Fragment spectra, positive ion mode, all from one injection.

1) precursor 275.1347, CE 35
70.0658 <320> = C4H8N+
112.0872 <206> = C5H10N3+
116.0709 <190> = C5H10NO2+
129.1024 <140>
158.0924 <149> = C6H12N3O2+
175.1190 <616> = C6H15N4O2+
197.0921 <167> = C9H13N2O3+ (loss of CH6N2O2)
216.0867 <150> = C9H14NO5+ (loss of CH5N3)
240.0977 <168> = C10H14N3O4+ (loss of H2O + NH3)
275.1348 <999> = C10H19N4O5+ precursor
ID: [M+H]+ of C10H18N4O5. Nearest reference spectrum 5-carbamimidamido-2-(3-carboxypropanoylamino)pentanoic acid, N=C(N)NCCCC(NC(=O)CCC(=O)O)C(=O)O; the fit is partial, so an isomer is as likely. Compound class: Carboxylic acids and derivatives. Eluted at 10.2 min.

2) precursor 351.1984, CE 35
70.0658 <460> = C4H8N+
84.0449 <110> = C4H6NO+
84.0813 <180> = C5H10N+
86.0607 <109> = C4H8NO+
113.0712 <157> = C5H9N2O+
129.1024 <343> = C6H13N2O+
159.0765 <999> = C6H11N2O3+
176.1030 <390> = C6H14N3O3+
274.1282 <141> = C10H18N4O5+•
291.1429 <106>
ID: Composition C12H27N6O6+; not identified further. Likely class: Carboxylic acids and derivatives. (p = 1.00). Eluted at 10.2 min.
Chance of each structure for C6H13N3O3 [2M+H]+: Citrulline, NC(=O)NCCCC(N)C(=O)O, p=0.30; other, p=0.70

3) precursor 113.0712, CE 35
67.9759 <31>
68.0503 <48> = C4H6N+ (loss of CH3NO)
70.0658 <999> = C4H8N+ (loss of HNCO)
71.0691 <27>
79.0548 <47>
85.0765 <24>
86.0607 <36>
95.0609 <45> = C5H7N2+ (loss of H2O)
96.0812 <84>
113.0712 <152> = C5H9N2O+ precursor
ID: Composition C5H9N2O+; not identified further. Possibly formed in the source. (p = 1.00). Eluted at 10.3 min.

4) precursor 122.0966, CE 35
61.8918 <34>
65.0899 <29>
70.0658 <508> = C4H8N+ (loss of C4H4)
80.0268 <30>
80.0398 <42>
81.0249 <29>
84.0813 <391> = C5H10N+ (loss of C3H2)
95.9873 <32>
105.0702 <999> = C8H9+ (loss of NH3)
122.0967 <182> = C8H12N+ precursor
ID: Composition C8H12N+; not identified further. Likely class: Benzene and substituted derivatives. (p = 0.99). Eluted at 10.3 min.

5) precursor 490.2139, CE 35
70.0658 <444> = C4H8N+
72.0814 <373> = C4H10N+
102.0554 <377> = C4H8NO2+
129.1024 <322> = C6H13N2O+
148.0605 <999> = C5H10NO4+
183.1129 <680> = C9H15N2O2+
201.1233 <928> = C9H17N2O3+
205.0820 <324> = C7H13N2O5+
211.1080 <472> = C10H15N2O3+
262.1037 <296> = C9H16N3O6+
ID: C19H32N5O10+; most likely C19H31N5O10 as [M+H]+. No structure assigned. Likely class: Polypeptides. (p = 0.99). Eluted at 10.3 min.
Chance of each structure for C19H31N5O10 [M+H]+: CC(C)C(NC(=O)C(N)CCC(=O)O)C(=O)NCC(=O)NCC(=O)NC(CCC(=O)O)C(=O)O (in silico), p=0.18; other, p=0.82

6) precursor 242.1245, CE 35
70.0658 <218> = C4H8N+
110.0716 <178> = C5H8N3+
137.0710 <199> = C7H9N2O+
139.0867 <108> = C7H11N2O+
156.0767 <122> = C6H10N3O2+ (loss of C3H6N2O)
179.1180 <161> = C8H13N5+•
182.0925 <856> = C8H12N3O2+ (loss of CH4N2O)
183.0765 <999> = C8H11N2O3+ (loss of CH5N3)
225.0983 <128> = C9H13N4O3+ (loss of NH3)
242.1245 <814> = C9H16N5O3+ precursor
ID: C9H16N5O3+; most likely C9H15N5O3 as [M+H]+. No structure assigned. Likely class: Carboxylic acids and derivatives. (p = 0.92). Eluted at 10.4 min.

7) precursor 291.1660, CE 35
70.0658 <469> = C4H8N+
81.0341 <268> = C5H5O+
84.0813 <999> = C5H10N+
114.1029 <353> = C5H12N3+
130.0864 <682> = C6H12NO2+
146.0270 <269>
147.1126 <374> = C6H15N2O2+
170.1178 <360> = C9H16NO2+
175.1192 <335> = C6H15N4O2+
291.1663 <793> = C11H23N4O5+ precursor
ID: Tentative composition C11H23N4O5+. (p = 0.56). Eluted at 10.4 min.
Chance of each structure for C11H22N4O5 [M+H]+: glycylseryllysine, NCCCCC(NC(=O)C(CO)NC(=O)CN)C(=O)O, p=0.15; Ser-Gly-Lys, NCCCCC(NC(=O)CNC(=O)C(N)CO)C(=O)O, p=0.08; other, p=0.77

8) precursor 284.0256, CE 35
73.0291 <472> = C3H5O2+
100.0221 <287> = C4H6NS+
110.0716 <962>
122.9571 <179> = C2H3O2S2+
146.0271 <999> = C5H8NO2S+
156.0769 <237>
192.0325 <554> = C6H10NO4S+ (loss of C2H4O2S)
194.9781 <180> = C5H7O4S2+ (loss of C3H7NO2)
238.0202 <582> = C7H12NO4S2+ (loss of CH2O2)
266.1613 <186>
ID: C8H14NO6S2+; most likely C8H13NO6S2 as [M+H]+. No structure assigned. Likely class: Carboxylic acids and derivatives. (p = 0.99). Eluted at 10.4 min.
Chance of each structure for C8H13NO6S2 [M+H]+: CC(NC(CSSCC(=O)O)C(=O)O)C(=O)O (in silico), p=0.18; other, p=0.82

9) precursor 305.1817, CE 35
84.0813 <999> = C5H10N+
101.1077 <79> = C5H13N2+
129.1024 <635> = C6H13N2O+
159.0765 <61>
169.0972 <67>
186.1237 <134>
204.1345 <52>
287.1711 <72>
288.1558 <47> = C12H22N3O5+ (loss of NH3)
305.1818 <381> = C12H25N4O5+ precursor
ID: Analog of Lysyl-serine (NCCCCC(N)C(=O)NC(CO)C(=O)O); mass difference +71.0371, +C3H5NO. Likely C12H24N4O5, observed as [M+H]+. Treat the relationship as a lead only. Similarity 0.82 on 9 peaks. Eluted at 10.4 min.

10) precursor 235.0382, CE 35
60.0452 <599> = C2H6NO+
84.0450 <289> = C4H6NO+
102.0553 <207> = C4H8NO2+
106.0502 <237> = C3H8NO3+
130.0500 <341> = C5H8NO3+
132.0115 <448> = C4H6NO2S+
143.0274 <249> = C5H7N2OS+ (loss of C2H4O4)
148.0604 <999> = C5H10NO4+ (loss of C2HNOS)
189.0329 <867> = C6H9N2O3S+ (loss of CH2O2)
217.0819 <250>
ID: C7H11N2O5S+; most likely C7H10N2O5S as [M+H]+. No structure assigned. Likely class: Carboxylic acids and derivatives. (p = 0.99). Eluted at 10.4 min.
Chance of each structure for C7H10N2O5S [M+H]+: O=C(O)CNC(=O)C1CSC(C(=O)O)N1 (in silico), p=0.13; O=C1NC(C(=O)NC(CO)C(=O)O)CS1, p=0.04; other, p=0.83

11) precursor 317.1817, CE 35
70.0658 <587> = C4H8N+
127.0867 <999> = C6H11N2O+
128.0707 <157> = C6H10NO2+
145.0971 <199>
155.0814 <559> = C7H11N2O2+
163.1077 <131> = C6H15N2O3+
242.1498 <145>
260.1606 <99> = C11H22N3O4+ (loss of C2H3NO)
299.1713 <103> = C13H23N4O4+ (loss of H2O)
317.1816 <444> = C13H25N4O5+ precursor
ID: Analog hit: H-Gly-Pro-Gly-NH2 | NCC(=O)N1CCCC1C(=O)NCC(N)=O | [M+H]+ | delta +88.0524 | +C4H8O2. So [M+H]+ of C13H24N4O5. The formula is firmer than the structure. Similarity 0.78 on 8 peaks. Eluted at 10.5 min.

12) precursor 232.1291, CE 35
70.0658 <345> = C4H8N+
84.0450 <352> = C4H6NO+
84.0813 <742> = C5H10N+
86.0606 <175> = C4H8NO+
129.1025 <272> = C6H13N2O+
130.0500 <999> = C5H8NO3+
147.0764 <517> = C5H11N2O3+ (loss of C4H7NO)
198.0762 <718>
215.1028 <342> = C9H15N2O4+ (loss of NH3)
215.1391 <201>
ID: C9H18N3O4+; most likely C9H17N3O4 as [M+H]+. No structure assigned. Likely class: Carboxylic acids and derivatives. (p = 0.96). Eluted at 10.5 min.

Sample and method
Organism: Bacteroides thetaiotaomicron
Acquired on: Thermo Q-Exactive HF
Method: HILIC-HRMS
Treatment: 13C-labelled inulin tracer
Time: 24 h
Strain: ATCC 29148
Material: microbial cells
Sample metadata: sample source: Bacteroides thetaiotaomicron cells
Dataset: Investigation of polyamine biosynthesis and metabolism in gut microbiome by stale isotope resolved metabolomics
